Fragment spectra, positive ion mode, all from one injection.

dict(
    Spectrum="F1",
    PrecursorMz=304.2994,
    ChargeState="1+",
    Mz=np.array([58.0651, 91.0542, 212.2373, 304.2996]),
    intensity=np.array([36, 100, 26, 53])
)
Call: [M]+ of C21H38N: Benzododecinium, CCCCCCCCCCCC[N+](C)(C)Cc1ccccc1, or an isomer much like it. Class: Benzene and substituted derivatives. RT = 575 s CE 50.
Fragment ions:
  304.2996 = precursor
  212.2373 = C14H30N+ (loss of C7H8)
  91.0542 = C7H7+
  58.0651 = C3H8N+
Chance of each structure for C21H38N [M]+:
  Benzododecinium, CCCCCCCCCCCC[N+](C)(C)Cc1ccccc1: 97%
  other: 3%

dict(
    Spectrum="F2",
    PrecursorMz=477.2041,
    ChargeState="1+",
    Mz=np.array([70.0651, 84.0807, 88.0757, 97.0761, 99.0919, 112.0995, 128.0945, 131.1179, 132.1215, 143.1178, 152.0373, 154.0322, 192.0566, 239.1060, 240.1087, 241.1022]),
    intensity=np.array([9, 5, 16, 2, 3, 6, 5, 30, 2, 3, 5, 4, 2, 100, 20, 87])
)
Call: Ion formula C16H37N4O8S2+; adduct and structure open. Class: Diazinanes. RT = 576 s CE 50.
Fragment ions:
  241.1022 = C7H17N2O7+
  152.0373 = C4H10NO3S+
  131.1179 = C6H15N2O+
  88.0757 = C4H10NO+
  84.0807 = C5H10N+
  70.0651 = C4H8N+

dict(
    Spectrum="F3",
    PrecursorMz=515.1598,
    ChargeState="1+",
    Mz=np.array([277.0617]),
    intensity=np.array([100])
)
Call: Ion formula C16H36KN4O8S2+; adduct and structure open. This ion alone may not settle the call. RT = 579 s CE 50.

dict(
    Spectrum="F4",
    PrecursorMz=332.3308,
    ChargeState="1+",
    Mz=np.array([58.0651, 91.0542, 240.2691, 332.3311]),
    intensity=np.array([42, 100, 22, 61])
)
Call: [M]+ of C23H42N: Benzyl-dimethyl-tetradecylammonium, CCCCCCCCCCCCCC[N+](C)(C)Cc1ccccc1, or an isomer much like it. Class: Benzene and substituted derivatives. RT = 577 s CE 50.
Fragment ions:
  332.3311 = precursor
  240.2691 = C16H34N+ (loss of C7H8)
  91.0542 = C7H7+
  58.0651 = C3H8N+
Chance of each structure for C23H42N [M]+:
  Benzyl-dimethyl-tetradecylammonium, CCCCCCCCCCCCCC[N+](C)(C)Cc1ccccc1: 96%
  other: 4%

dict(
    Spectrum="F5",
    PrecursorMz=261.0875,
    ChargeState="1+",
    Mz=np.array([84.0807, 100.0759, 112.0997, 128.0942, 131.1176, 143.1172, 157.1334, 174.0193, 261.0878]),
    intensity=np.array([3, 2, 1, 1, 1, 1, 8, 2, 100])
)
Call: Best structure, with high confidence: 4-(2-Hydroxyethyl)-1-piperazineethanesulfonic acid, O=S(=O)(O)CCN1CCN(CCO)CC1 (C8H18N2O4S, [M+Na]+). Class: Diazinanes. RT = 578 s CE 50.
Fragment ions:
  261.0878 = precursor
  174.0193 = C4H9NNaO3S+ (loss of C4H9NO)
  157.1334 = C8H17N2O+
  143.1172 = C7H15N2O+
  131.1176 = C6H15N2O+
  100.0759 = C5H10NO+
  84.0807 = C5H10N+
Chance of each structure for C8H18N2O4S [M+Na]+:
  4-(2-Hydroxyethyl)-1-piperazineethanesulfonic acid, O=S(=O)(O)CCN1CCN(CCO)CC1: 98%
  other: 2%

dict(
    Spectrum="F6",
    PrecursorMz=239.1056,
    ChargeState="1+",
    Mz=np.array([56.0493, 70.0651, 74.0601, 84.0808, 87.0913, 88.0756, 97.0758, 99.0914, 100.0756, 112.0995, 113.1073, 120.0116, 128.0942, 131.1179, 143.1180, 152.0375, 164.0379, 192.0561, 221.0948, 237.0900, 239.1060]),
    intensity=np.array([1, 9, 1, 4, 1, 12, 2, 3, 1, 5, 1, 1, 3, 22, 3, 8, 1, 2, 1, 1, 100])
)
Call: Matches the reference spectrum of 4-(2-Hydroxyethyl)-1-piperazineethanesulfonic acid. Formula C8H18N2O4S, ion [M+H]+, structure O=S(=O)([O-])CCN1CC[NH+](CCO)CC1. Compound class: Diazinanes. RT = 580 s CE 50.
Fragment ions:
  239.1060 = precursor
  221.0948 = C8H17N2O3S+ (loss of H2O)
  164.0379 = C5H10NO3S+ (loss of C3H9NO)
  152.0375 = C4H10NO3S+ (loss of C4H9NO)
  143.1180 = C7H15N2O+ (loss of CH4O3S)
  131.1179 = C6H15N2O+
  100.0756 = C5H10NO+
  99.0914 = C5H11N2+
  97.0758 = C5H9N2+
  88.0756 = C4H10NO+
  84.0808 = C5H10N+
  70.0651 = C4H8N+

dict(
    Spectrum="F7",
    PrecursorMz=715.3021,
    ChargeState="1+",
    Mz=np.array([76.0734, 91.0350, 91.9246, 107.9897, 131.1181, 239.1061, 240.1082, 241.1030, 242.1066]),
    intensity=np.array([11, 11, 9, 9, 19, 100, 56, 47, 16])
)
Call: C39H42F3N6O2S+ fits the precursor and fragments; [M+H]+ of C39H41F3N6O2S. Structure not assigned. RT = 578 s CE 50.
Fragment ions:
  240.1082 = C7H16F2N5S+
  131.1181 = C6H15N2O+
  91.0350 = C4H5F2+

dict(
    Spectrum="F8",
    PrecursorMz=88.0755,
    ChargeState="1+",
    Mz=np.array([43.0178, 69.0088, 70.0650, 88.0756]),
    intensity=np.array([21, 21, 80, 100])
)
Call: Ion formula C4H10NO+; adduct and structure open. Possibly formed in the source. RT = 581 s CE 50.
Fragment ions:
  88.0756 = precursor
  70.0650 = C4H8N+ (loss of H2O)
  43.0178 = C2H3O+ (loss of C2H7N)

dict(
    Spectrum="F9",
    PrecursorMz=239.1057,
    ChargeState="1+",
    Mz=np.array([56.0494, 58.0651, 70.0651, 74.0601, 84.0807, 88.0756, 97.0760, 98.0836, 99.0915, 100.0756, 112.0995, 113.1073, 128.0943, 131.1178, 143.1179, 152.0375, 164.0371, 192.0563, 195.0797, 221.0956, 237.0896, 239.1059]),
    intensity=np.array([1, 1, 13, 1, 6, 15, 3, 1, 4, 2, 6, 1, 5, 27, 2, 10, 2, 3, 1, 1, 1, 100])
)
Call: Neutral formula C8H18N2O4S ([M+H]+); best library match 4-(2-Hydroxyethyl)-1-piperazineethanesulfonic acid, SMILES [NH+]1(CCO)CCN(CCS(=O)(=O)[O-])CC1. Class: Organoheterocyclic compounds > Diazinanes. RT = 575 s CE 50.
Fragment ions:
  239.1059 = precursor
  221.0956 = C8H17N2O3S+ (loss of H2O)
  195.0797 = C6H15N2O3S+ (loss of C2H4O)
  164.0371 = C5H10NO3S+ (loss of C3H9NO)
  152.0375 = C4H10NO3S+ (loss of C4H9NO)
  143.1179 = C7H15N2O+ (loss of CH4O3S)
  131.1178 = C6H15N2O+
  100.0756 = C5H10NO+
  99.0915 = C5H11N2+
  97.0760 = C5H9N2+
  88.0756 = C4H10NO+
  84.0807 = C5H10N+
  70.0651 = C4H8N+
  58.0651 = C3H8N+

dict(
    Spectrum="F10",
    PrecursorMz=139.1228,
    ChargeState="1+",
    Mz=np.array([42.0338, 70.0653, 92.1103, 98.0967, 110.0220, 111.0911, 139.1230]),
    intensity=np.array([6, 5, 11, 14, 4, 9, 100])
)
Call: Ion formula C8H15N2+; adduct and structure open. RT = 577 s CE 50.
Fragment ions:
  139.1230 = precursor
  111.0911 = C6H11N2+ (loss of C2H4)
  98.0967 = C6H12N+ (loss of C2H3N)
  70.0653 = C4H8N+ (loss of C4H7N)
  42.0338 = C2H4N+ (loss of C6H11N)

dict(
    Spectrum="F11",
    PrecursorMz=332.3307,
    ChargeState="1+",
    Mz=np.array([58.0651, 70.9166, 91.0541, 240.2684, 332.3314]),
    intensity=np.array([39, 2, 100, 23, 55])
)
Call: [M]+ of C23H42N: Benzyl-dimethyl-tetradecylammonium, CCCCCCCCCCCCCC[N+](C)(C)Cc1ccccc1, or an isomer much like it. Class: Benzene and substituted derivatives. RT = 582 s CE 50.
Fragment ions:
  332.3314 = precursor
  240.2684 = C16H34N+ (loss of C7H8)
  91.0541 = C7H7+
  58.0651 = C3H8N+
Chance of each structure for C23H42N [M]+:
  Benzyl-dimethyl-tetradecylammonium, CCCCCCCCCCCCCC[N+](C)(C)Cc1ccccc1: 96%
  other: 4%

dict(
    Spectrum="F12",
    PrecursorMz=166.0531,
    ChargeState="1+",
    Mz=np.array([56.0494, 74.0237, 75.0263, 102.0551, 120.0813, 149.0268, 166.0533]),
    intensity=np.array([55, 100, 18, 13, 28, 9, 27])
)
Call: Methionine sulfoxide, C5H11NO3S, [M+H]+, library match (level 2). SMILES CS(=O)CCC(N)C(=O)O. Class: Carboxylic acids and derivatives. RT = 579 s CE 50.
Fragment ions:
  166.0533 = precursor
  149.0268 = C5H9O3S+ (loss of NH3)
  102.0551 = C4H8NO2+ (loss of CH4OS)
  74.0237 = C2H4NO2+ (loss of C3H8OS)
  56.0494 = C3H6N+

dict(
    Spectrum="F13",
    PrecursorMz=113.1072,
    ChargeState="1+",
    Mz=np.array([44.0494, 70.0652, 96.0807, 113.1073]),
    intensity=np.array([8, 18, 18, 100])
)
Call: Ion formula C6H13N2+; adduct and structure open. RT = 582 s CE 50.
Fragment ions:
  113.1073 = precursor
  96.0807 = C6H10N+ (loss of NH3)
  70.0652 = C4H8N+ (loss of C2H5N)
  44.0494 = C2H6N+ (loss of C4H7N)
Chance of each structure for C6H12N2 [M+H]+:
  2,4,5-trimethyl-2,3-dihydro-1H-imidazole, CC1=C(C)NC(C)N1: 6%
  5,6-dimethyl-1,2,3,6-tetrahydropyrazine, CC1=NCCNC1C: 6%
  1,2,3,6,7,8-hexahydro-1,4-diazocine, C1=NCCNCCC1: 6%
  1-[(2R)-pyrrolidin-2-yl]ethanimine, CC(=N)C1CCCN1: 3%
  other: 79%

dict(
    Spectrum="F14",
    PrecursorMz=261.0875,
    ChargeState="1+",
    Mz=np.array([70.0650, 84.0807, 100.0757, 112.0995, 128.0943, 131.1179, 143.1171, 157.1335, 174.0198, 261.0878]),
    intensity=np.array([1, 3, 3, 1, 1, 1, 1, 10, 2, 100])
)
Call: Best structure, with high confidence: 4-(2-Hydroxyethyl)-1-piperazineethanesulfonic acid, O=S(=O)(O)CCN1CCN(CCO)CC1 (C8H18N2O4S, [M+Na]+). Class: Diazinanes. RT = 583 s CE 50.
Fragment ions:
  261.0878 = precursor
  174.0198 = C4H9NNaO3S+ (loss of C4H9NO)
  157.1335 = C8H17N2O+
  143.1171 = C7H15N2O+
  131.1179 = C6H15N2O+
  100.0757 = C5H10NO+
  84.0807 = C5H10N+
  70.0650 = C4H8N+
Chance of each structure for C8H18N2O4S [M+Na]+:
  4-(2-Hydroxyethyl)-1-piperazineethanesulfonic acid, O=S(=O)(O)CCN1CCN(CCO)CC1: 98%
  other: 2%

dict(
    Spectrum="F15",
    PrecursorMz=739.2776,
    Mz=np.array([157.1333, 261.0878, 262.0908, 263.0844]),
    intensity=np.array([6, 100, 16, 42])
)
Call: Not annotated. RT = 576 s CE 50.

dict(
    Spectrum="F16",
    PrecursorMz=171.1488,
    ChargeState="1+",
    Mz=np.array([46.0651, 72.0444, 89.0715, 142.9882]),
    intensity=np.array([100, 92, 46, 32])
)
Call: C9H19N2O+; most likely C9H18N2O as [M+H]+. No structure assigned. Class: Organic carbonic acids and derivatives. RT = 580 s CE 50.
Fragment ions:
  89.0715 = C3H9N2O+ (loss of C6H10)
  72.0444 = C3H6NO+ (loss of C6H13N)
  46.0651 = C2H8N+
Chance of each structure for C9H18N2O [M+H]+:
  3-Cyclohexyl-1,1-dimethylurea, CN(C)C(=O)NC1CCCCC1: 10%
  1-Cyclohexyl-3-ethylurea, CCNC(=O)NC1CCCCC1: 3%
  other: 87%

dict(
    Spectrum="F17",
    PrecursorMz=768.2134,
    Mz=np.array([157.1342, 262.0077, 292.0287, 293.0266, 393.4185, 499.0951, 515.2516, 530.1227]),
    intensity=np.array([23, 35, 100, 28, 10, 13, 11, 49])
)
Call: No annotation. RT = 579 s CE 50.

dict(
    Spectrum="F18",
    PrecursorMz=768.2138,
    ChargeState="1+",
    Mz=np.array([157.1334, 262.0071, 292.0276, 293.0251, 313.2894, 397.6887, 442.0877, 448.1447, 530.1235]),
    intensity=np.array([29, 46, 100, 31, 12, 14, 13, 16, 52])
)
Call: Not annotated. RT = 584 s CE 50.

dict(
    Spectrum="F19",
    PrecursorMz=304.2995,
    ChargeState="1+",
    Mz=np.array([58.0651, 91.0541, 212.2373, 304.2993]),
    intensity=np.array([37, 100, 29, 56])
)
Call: [M]+ of C21H38N: Benzododecinium, CCCCCCCCCCCC[N+](C)(C)Cc1ccccc1, or an isomer much like it. Class: Benzene and substituted derivatives. RT = 580 s CE 50.
Fragment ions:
  304.2993 = precursor
  212.2373 = C14H30N+ (loss of C7H8)
  91.0541 = C7H7+
  58.0651 = C3H8N+
Chance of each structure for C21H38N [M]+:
  Benzododecinium, CCCCCCCCCCCC[N+](C)(C)Cc1ccccc1: 97%
  other: 3%

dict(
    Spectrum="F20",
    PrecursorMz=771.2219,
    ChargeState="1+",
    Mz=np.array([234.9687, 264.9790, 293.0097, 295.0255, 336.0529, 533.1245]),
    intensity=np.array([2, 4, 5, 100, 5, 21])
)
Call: Unassigned. RT = 576 s CE 50.

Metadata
MS platform: Thermo Orbitrap Exploris 240
Sample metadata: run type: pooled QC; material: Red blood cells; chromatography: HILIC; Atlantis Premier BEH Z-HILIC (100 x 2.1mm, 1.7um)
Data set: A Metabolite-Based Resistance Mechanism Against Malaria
